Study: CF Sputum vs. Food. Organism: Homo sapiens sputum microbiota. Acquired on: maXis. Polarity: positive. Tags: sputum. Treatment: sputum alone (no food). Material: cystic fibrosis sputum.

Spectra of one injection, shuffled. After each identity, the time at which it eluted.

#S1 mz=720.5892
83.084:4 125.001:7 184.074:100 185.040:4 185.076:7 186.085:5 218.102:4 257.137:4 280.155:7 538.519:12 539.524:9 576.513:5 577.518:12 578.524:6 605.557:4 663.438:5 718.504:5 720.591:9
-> Level 3: PC O-32:0 | C40H82NO7P | [M+H]+. Only the total of carbons and double bonds is known. Eluted at 11.4 min.
Fragment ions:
  m/z 280.155 C15H22NO4+
  m/z 538.519 C34H68NO3+
  m/z 576.513 C33H71NO4P+
  m/z 577.518 C37H69O4+
  m/z 720.591 C40H83NO7P+ (precursor)

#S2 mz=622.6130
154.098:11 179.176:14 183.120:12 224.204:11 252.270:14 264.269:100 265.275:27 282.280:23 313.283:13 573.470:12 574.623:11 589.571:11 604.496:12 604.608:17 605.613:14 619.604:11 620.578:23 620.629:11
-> Lipid: Cer 18:1;O2/22:0 (C40H79NO3, [M+H]+). Eluted at 11.4 min.
Fragment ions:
  m/z 252.270 C17H34N+
  m/z 264.269 C18H34N+
  m/z 282.280 C18H36NO+

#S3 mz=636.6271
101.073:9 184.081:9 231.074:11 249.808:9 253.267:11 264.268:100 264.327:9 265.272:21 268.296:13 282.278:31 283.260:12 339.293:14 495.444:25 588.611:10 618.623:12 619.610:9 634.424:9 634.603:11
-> Head-group and chain ions give ceramide: Cer 18:1;O2/23:0, C41H81NO3, [M+H]+. Eluted at 11.0 min.
Fragment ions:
  m/z 264.268 C18H34N+
  m/z 282.278 C18H36NO+
  m/z 588.611 C40H78NO+

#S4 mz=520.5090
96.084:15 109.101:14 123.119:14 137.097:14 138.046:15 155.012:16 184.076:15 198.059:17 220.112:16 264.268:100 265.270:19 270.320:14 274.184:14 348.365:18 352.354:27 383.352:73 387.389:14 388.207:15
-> Fragments are those of a ceramide. Mass fits Cer 18:1;O2/16:0, C34H67NO3, as [M+H-H2O]+. Eluted at 8.6 min.
Fragment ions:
  m/z 109.101 C8H13+
  m/z 137.097 C9H13O+
  m/z 264.268 C18H34N+

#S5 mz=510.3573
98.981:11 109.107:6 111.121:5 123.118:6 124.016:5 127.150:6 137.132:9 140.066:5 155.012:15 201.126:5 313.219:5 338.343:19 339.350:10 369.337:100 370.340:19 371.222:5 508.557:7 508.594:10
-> LPE 20:0, C25H52NO7P, [M+H]+; lysophosphatidylethanolamine by its class-specific fragments. Eluted at 8.2 min.
Fragment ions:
  m/z 124.016 C2H7NO3P+
  m/z 137.132 C10H17+
  m/z 155.012 C3H8O5P+
  m/z 338.343 C22H44NO+
  m/z 369.337 C23H45O3+

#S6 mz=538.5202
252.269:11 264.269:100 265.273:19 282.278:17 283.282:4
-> Fragments are those of a ceramide. Mass fits Cer 18:1;O2/16:0, C34H67NO3, as [M+H]+. Double-bond positions are not determined. Eluted at 8.7 min.
Fragment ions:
  m/z 252.269 C17H34N+
  m/z 264.269 C18H34N+

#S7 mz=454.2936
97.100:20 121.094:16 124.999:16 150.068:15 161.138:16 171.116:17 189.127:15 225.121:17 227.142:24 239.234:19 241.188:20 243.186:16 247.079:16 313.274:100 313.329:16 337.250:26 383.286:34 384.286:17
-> Fragments are those of a lysophosphatidylethanolamine. Mass fits LPE 16:0, C21H44NO7P, as [M+H]+. The spectrum gives chain length, not branching or attachment site. Eluted at 6.6 min.
Fragment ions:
  m/z 171.116 C13H15+
  m/z 227.142 C9H24O4P+
  m/z 313.274 C19H37O3+
  m/z 337.250 C17H38O4P+

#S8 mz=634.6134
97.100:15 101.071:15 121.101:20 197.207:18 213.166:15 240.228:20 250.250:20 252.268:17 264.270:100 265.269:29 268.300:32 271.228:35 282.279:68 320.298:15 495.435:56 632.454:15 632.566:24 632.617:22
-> Lipid: Cer 18:1;O2/23:1 (C41H79NO3, [M+H]+). Double-bond positions are not determined. Eluted at 11.0 min.
Fragment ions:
  m/z 121.101 C9H13+
  m/z 252.268 C17H34N+
  m/z 264.270 C18H34N+
  m/z 268.300 C18H38N+
  m/z 271.228 C16H31O3+
  m/z 282.279 C18H36NO+
